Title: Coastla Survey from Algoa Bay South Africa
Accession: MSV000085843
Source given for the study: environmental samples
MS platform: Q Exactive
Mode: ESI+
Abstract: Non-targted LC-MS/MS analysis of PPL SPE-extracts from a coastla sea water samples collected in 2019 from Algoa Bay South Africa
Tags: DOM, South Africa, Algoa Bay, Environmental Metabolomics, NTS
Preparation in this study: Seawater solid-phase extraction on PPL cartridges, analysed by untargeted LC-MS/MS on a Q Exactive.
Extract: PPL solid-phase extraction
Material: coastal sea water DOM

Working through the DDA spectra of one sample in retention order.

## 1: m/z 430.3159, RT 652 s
25-100% | 93.0704 [C7H9+] / 107.0859 [C8H11+] / 121.1014 [C9H13+] / 135.1169 [C10H15+] / 149.1325 [C11H17+]
5-25% | 81.0705 [C6H9+] / 95.0860 [C7H11+] / 131.0704 [C6H11O3+] / 147.1168 [C11H15+] / 289.2161
Call: Ion C23H44NO6+, likely [M+NH4]+ of C23H40O6; structure open.

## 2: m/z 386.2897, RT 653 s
25-100% | 93.0704 [C7H9+] / 107.0859 [C8H11+] / 117.0549 [C5H9O3+] / 135.1169 [C10H15+]
5-25% | 83.0861 [C6H11+] / 119.0857 [C9H11+] / 121.1014 [C9H13+] / 149.1325 [C11H17+] / 179.0914 [C7H15O5+] / 191.1793 [C14H23+]
Call: Ion C21H40NO5+, likely [M+NH4]+ of C21H36O5; structure open.

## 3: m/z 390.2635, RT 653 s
25-100% | 253.1950 [C19H25+] / 281.1899 [C20H25O+] / 309.1848 [C21H25O2+ (C2H11NO2 lost)] / 313.2160 [C21H29O2+ (C2H7NO2 lost)] / 341.2110 [C22H29O3+ (CH7NO lost)]
5-25% | 239.1794 [C18H23+] / 263.1793 [C20H23+] / 267.1743 / 299.2003 [C20H27O2+ (C3H9NO2 lost)] / 323.2004 [C22H27O2+ (CH9NO2 lost)]
Call: Composition C23H36NO4+; not identified further.

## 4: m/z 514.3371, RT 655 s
25-100% | 117.0549 [C5H9O3+]
5-25% | 85.1017 [C6H13+] / 147.0804 [C10H11O+] / 161.0808 [C7H13O4+] / 237.1120 [C13H17O4+] / 363.2528 [C22H35O4+]
0-5% | 273.2212 [C19H29O+]
Call: Composition C27H48NO8+; not identified further.

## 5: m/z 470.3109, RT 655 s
25-100% | 85.1017 [C6H13+] / 117.0548 [C5H9O3+] / 147.0804 [C10H11O+] / 193.0859 [C11H13O3+] / 319.2266 [C20H31O3+]
5-25% | 133.0648 [C9H9O+] / 237.1120 [C13H17O4+] / 273.2211 [C19H29O+] / 363.2527 [C22H35O4+]
0-5% | 161.0598 [C10H9O2+]
Call: Composition C25H44NO7+; not identified further.

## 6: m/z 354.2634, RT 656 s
25-100% | 85.1017 [C6H13+] / 117.0548 [C5H9O3+] / 211.0964 [C11H15O4+]
5-25% | 121.0649 [C8H9O+] / 151.0753 [C9H11O2+]
0-5% | 133.0648
Call: Composition C20H36NO4+; not identified further.

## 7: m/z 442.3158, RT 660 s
25-100% | 117.0548 [C5H9O3+]
5-25% | 85.1017 [C6H13+] / 87.0446 [C4H7O2+] / 121.0649 [C8H9O+] / 135.0804 [C9H11O+] / 165.0909 [C10H13O2+] / 299.1486 [C15H23O6+]
0-5% | 149.0960 / 221.1171 / 291.2314 [C19H31O2+]
Call: Composition C24H44NO6+; not identified further.

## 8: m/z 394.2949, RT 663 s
25-100% | 117.0548 [C5H9O3+]
5-25% | 261.2211 [C18H29O+] / 265.1432 [C15H21O4+] / 321.2059 [C19H29O4+ (C4H11N lost)] / 377.2679 [C23H37O4+ (NH3 lost)]
0-5% | 89.0602 / 205.1223
Call: Ion formula probably C23H40NO4+.

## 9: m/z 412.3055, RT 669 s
25-100% | 117.0549 [C5H9O3+] / 255.1226 [C13H19O5+]
5-25% | 85.1018 [C6H13+] / 121.0651 [C8H9O+] / 131.0703 [C6H11O3+] / 133.0649 [C9H9O+] / 135.0805 [C9H11O+] / 149.0961 [C10H13O+] / 177.0910 [C11H13O2+]
0-5% | 95.0861 [C7H11+]
Call: Composition C23H42NO5+; not identified further.

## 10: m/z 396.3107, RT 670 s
25-100% | 117.0549 [C5H9O3+] / 267.1590 [C15H23O4+]
5-25% | 133.0648 [C9H9O+] / 151.0753 [C9H11O2+] / 207.1379 [C13H19O2+] / 211.0964 [C11H15O4+] / 323.2215 [C19H31O4+ (C4H11N lost)]
0-5% | 121.0649
Call: Composition C23H42NO4+; not identified further. Likely class: Benzene and substituted derivatives.

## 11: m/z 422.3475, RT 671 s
25-100% | 85.1018 [C6H13+] / 117.0549 [C5H9O3+] / 131.0704 [C6H11O3+] / 223.1175 [C9H19O6+]
5-25% | 87.0446 [C4H7O2+] / 95.0860 [C7H11+] / 99.1173 [C7H15+] / 117.0912 [C6H13O2+] / 141.1638 [C10H21+] / 163.0966 [C7H15O4+]
Call: Ion C22H48NO6+, likely [M+NH4]+ of C22H44O6; structure open.
Chance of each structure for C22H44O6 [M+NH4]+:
- 0.28 methyl 2-[2-[2-(2-tridecoxyethoxy)ethoxy]ethoxy]acetate, CCCCCCCCCCCCCOCCOCCOCCOCC(=O)OC
- 0.72 not listed

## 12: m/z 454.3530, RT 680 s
25-100% | 117.0549 [C5H9O3+] / 255.1225 [C13H19O5+]
5-25% | 81.0705 [C6H9+] / 95.0860 [C7H11+] / 109.1015 [C8H13+] / 121.1014 [C9H13+] / 123.1169 [C9H15+] / 149.0962 [C10H13O+] / 177.0910 [C11H13O2+] / 373.2741 [C24H37O3+ (C2H11NO2 lost)]
Call: The ion is best explained as C26H48NO5+.

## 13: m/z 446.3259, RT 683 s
25-100% | 81.0705 [C6H9+] / 95.0860 [C7H11+] / 109.1014 [C8H13+] / 309.2567 / 319.2418 [C24H31+] / 337.2525 [C24H33O+] / 365.2472 [C25H33O2+ (C2H11NO2 lost)] / 369.2785 [C25H37O2+ (C2H7NO2 lost)] / 379.2633 [C26H35O2+ (CH9NO2 lost)] / 397.2733 [C26H37O3+ (CH7NO lost)]
Call: Composition C27H44NO4+; not identified further.

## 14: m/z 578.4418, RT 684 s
25-100% | 133.1013 [C10H13+] / 189.1275 [C13H17O+] / 219.1743 [C15H23O+] / 237.1849 [C15H25O2+]
5-25% | 95.0860 [C7H11+] / 135.0805 [C9H11O+] / 137.1326 [C10H17+] / 151.1118 [C10H15O+] / 177.1638 [C13H21+] / 337.2737 [C21H37O3+]
Call: Ion C34H60NO6+, likely [M+NH4]+ of C34H56O6; structure open.

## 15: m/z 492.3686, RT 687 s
25-100% | 81.0705 [C6H9+] / 95.0859 [C7H11+] / 107.0859 [C8H11+] / 109.1014 [C8H13+] / 121.1014 [C9H13+] / 133.1012 [C10H13+] / 135.1169 [C10H15+] / 147.1167 [C11H15+] / 149.1324 [C11H17+] / 443.3151 [C28H43O4+ (CH7NO lost)]
Call: Ion C29H50NO5+, likely [M+NH4]+ of C29H46O5; structure open.

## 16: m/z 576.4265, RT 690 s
25-100% | 95.0861 [C7H11+] / 105.0705 [C8H9+] / 107.0858 [C8H11+] / 109.1016 [C8H13+] / 119.0857 [C9H11+] / 121.1014 [C9H13+] / 133.1013 [C10H13+] / 135.0805 [C9H11O+] / 205.1223 [C13H17O2+] / 237.1846 [C15H25O2+]
Call: Ion C34H58NO6+, likely [M+NH4]+ of C34H54O6; structure open.

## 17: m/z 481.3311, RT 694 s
25-100% | 81.0705 [C6H9+] / 95.0860 [C7H11+] / 107.0858 [C8H11+] / 109.1015 [C8H13+] / 121.1012 [C9H13+] / 123.1171 [C9H15+] / 133.1016 [C10H13+] / 135.1170 [C10H15+] / 449.3082 / 481.3329 [precursor]
Call: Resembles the [M+H]+ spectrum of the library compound (COC(=O)C1(C)CCC2(C)CCC3(C)C(=C2C1)CC(=O)C1C2(C)CCC(=O)C(C)(C)C2CCC13C, m/z 483.3469); the precursor differs by -H2. That gives C31H44O4 ([M+H]+). The link is tentative.

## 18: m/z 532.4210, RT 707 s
25-100% | 97.1017 [C7H13+] / 125.0963 [C8H13O+] / 203.1275 [C10H19O4+] / 259.1539 [C13H23O5+] / 313.2735 [C19H37O3+] / 377.1874 / 497.3837 [C29H53O6+ (H2O + NH3 lost)]
5-25% | 95.0860 [C7H11+] / 107.0858 [C8H11+] / 227.1273 [C12H19O4+]
Call: Ion formula probably C29H58NO7+.

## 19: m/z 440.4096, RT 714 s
25-100% | 145.0859 [C7H13O3+] / 283.2630 [C18H35O2+] / 340.3207 [C21H42NO2+] / 440.4099 [precursor]
5-25% | 95.0860 [C7H11+] / 102.0917 [C5H12NO+] / 107.0857 [C8H11+] / 109.1016 [C8H13+] / 117.0549 [C5H9O3+] / 300.2896 [C18H38NO2+]
Call: Ion formula probably C27H54NO3+.

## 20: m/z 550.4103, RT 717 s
25-100% | 81.0706 [C6H9+] / 95.0861 [C7H11+] / 109.1015 [C8H13+] / 117.0553 [C5H9O3+] / 119.0857 [C9H11+] / 121.1013 [C9H13+] / 145.1010 [C11H13+] / 311.2943 [C20H39O2+] / 441.3351 [C29H45O3+] / 469.3268
Call: Composition C32H56NO6+; not identified further.

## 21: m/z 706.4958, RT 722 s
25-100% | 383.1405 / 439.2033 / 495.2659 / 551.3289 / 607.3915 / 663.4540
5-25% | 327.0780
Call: Not annotated.

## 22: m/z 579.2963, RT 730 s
25-100% | 564.2732 [C34H36N4O4+•] / 579.2967 [precursor]
5-25% | 95.0861 [C7H11+] / 407.2245 / 421.2391 [C28H29N4+] / 422.2471 [C30H32NO+] / 476.2209 / 477.2285 [C30H29N4O2+] / 504.2531 [C34H34NO3+ (CH5N3O lost)] / 547.2704 [C34H35N4O3+ (CH4O lost)]
Call: Ion C35H39N4O4+, likely [M+H]+ of C35H38N4O4; structure open.
Chance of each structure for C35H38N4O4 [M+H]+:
- 0.12 CCC1=C(C)C2=NC1=CC1=C(C)C3=C(O)CC(=C4NC(=C(C)C5=NC(=C2)C(C(C)=O)=C5C)C(C)C4CCC(=O)OC)C3=N1
- 0.06 CCC(O)=C1C2=NC(=C1C)C=C1NC(=C3CC(=O)C4=C(C)C(=CC5=NC(=C2)C(C)=C5CC)N=C34)C(CCC(=O)OC)C1C
- 0.82 not listed

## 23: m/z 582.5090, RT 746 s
25-100% | 90.0555 [C3H8NO2+] / 340.2847 [C20H38NO3+]
5-25% | 81.0705 [C6H9+] / 83.0862 [C6H11+] / 95.0861 [C7H11+] / 97.1017 [C7H13+] / 109.1016 [C8H13+] / 121.1015 [C9H13+] / 135.1171 [C10H15+] / 358.2951 [C20H40NO4+]
Call: Ion C35H68NO5+, likely [M+H]+ of C35H67NO5; structure open. Likely class: Carboxylic acids and derivatives.
Chance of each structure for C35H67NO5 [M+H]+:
- 0.20 COC(=O)CNC(=O)CC(CCCCCCCCCCCC(C)C)OC(=O)CCCCCCCCCCCC(C)C (in silico)
- 0.80 not listed

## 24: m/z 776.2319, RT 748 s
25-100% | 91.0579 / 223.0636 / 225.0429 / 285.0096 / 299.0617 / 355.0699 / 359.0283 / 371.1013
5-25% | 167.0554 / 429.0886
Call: Unassigned.

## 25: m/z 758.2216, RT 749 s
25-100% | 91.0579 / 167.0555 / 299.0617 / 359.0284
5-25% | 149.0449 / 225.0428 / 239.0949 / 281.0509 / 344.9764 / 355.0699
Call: Unassigned.

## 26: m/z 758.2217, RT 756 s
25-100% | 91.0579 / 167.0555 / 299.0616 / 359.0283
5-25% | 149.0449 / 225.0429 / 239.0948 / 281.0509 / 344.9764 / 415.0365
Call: No confident match or formula.

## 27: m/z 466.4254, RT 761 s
25-100% | 309.2785 [C20H37O2+] / 366.3366 [C23H44NO2+] / 466.4259 [precursor]
5-25% | 81.0704 [C6H9+] / 102.0918 [C5H12NO+] / 326.3061 [C20H40NO2+]
0-5% | 84.0813 [C5H10N+] / 85.0653 [C5H9O+] / 95.0859 [C7H11+] / 123.1170 [C9H15+]
Call: Ion C29H56NO3+, likely [M+H]+ of C29H55NO3; structure open. Likely class: Fatty Acyls.
Chance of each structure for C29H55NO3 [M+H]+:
- 0.17 CCCCCCCCC=CCCCCCCCC(=O)OCCN1C(C)(C)CC(O)CC1(C)C (in silico)
- 0.83 not listed

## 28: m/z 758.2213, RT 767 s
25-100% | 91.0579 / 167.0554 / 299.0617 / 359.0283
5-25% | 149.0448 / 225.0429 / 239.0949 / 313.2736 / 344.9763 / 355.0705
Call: No confident match or formula.

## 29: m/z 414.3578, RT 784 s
25-100% | 99.0445 [C5H7O2+] / 414.3573 [precursor]
5-25% | 80.9484 / 82.9451 / 90.9770 / 95.0858 [C7H11+] / 107.0865 [C8H11+] / 117.0547 [C5H9O3+] / 121.1016 [C9H13+] / 373.1618
Call: Composition C24H48NO4+; not identified further.

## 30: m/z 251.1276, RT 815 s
25-100% | 145.1010 [C11H13+] / 149.0962 [C10H13O+] / 173.1325 [C13H17+ (CH2O4 lost)] / 177.0908 [C11H13O2+ (C3H6O2 lost)] / 187.1479 / 191.1062 [C12H15O2+ (C2H4O2 lost)] / 191.1426 / 205.1220 [C13H17O2+ (CH2O2 lost)] / 233.1164 [C14H17O3+ (H2O lost)] / 233.1532
Call: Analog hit: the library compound | CC(C(=O)O)=C1CCC2(C)CCC(=O)C(C)C2C1=O | [M+H]+ | delta -14.0157 | -CH2. Ion C14H19O4+, neutral C14H18O4. The formula is firmer than the structure.

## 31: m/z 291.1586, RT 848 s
25-100% | 157.1014 [C12H13+] / 171.1170 [C13H15+] / 185.1324 [C14H17+] / 213.1278 [C15H17O+ (C2H6O3 lost)] / 227.1424 [C16H19O+ (CH2O2 + H2O lost)] / 231.1374 [C15H19O2+ (C2H4O2 lost)] / 245.1166 / 245.1538 [C16H21O2+ (CH2O2 lost)] / 273.1488 [C17H21O3+ (H2O lost)] / 291.1594 [precursor]
Call: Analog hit: artemisinin | CC1CCC2C(C)C(=O)OC3OC4(C)CCC1C32OO4 | [M+H-H2O]+ | delta +26.0157 | +C2H2. That gives C17H23O4+. Treat the relationship as a lead only.

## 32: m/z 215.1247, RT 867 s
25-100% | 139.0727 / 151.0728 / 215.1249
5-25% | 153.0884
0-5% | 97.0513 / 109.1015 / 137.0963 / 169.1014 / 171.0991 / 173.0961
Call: Ion C7H15N6O2+, likely [M+H]+ of C7H14N6O2; structure open.
Chance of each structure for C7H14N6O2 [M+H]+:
- 0.30 2-N,2-N-bis(methoxymethyl)-1,3,5-triazine-2,4,6-triamine, COCN(COC)c1nc(N)nc(N)n1
- 0.30 2-N,4-N-bis(methoxymethyl)-1,3,5-triazine-2,4,6-triamine, COCNc1nc(N)nc(NCOC)n1
- 0.40 not listed

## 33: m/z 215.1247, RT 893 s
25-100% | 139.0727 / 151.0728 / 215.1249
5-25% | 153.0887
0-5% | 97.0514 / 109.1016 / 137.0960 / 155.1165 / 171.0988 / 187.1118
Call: Ion C7H15N6O2+, likely [M+H]+ of C7H14N6O2; structure open.
Chance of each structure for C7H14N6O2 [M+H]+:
- 0.30 2-N,2-N-bis(methoxymethyl)-1,3,5-triazine-2,4,6-triamine, COCN(COC)c1nc(N)nc(N)n1
- 0.30 2-N,4-N-bis(methoxymethyl)-1,3,5-triazine-2,4,6-triamine, COCNc1nc(N)nc(NCOC)n1
- 0.40 not listed
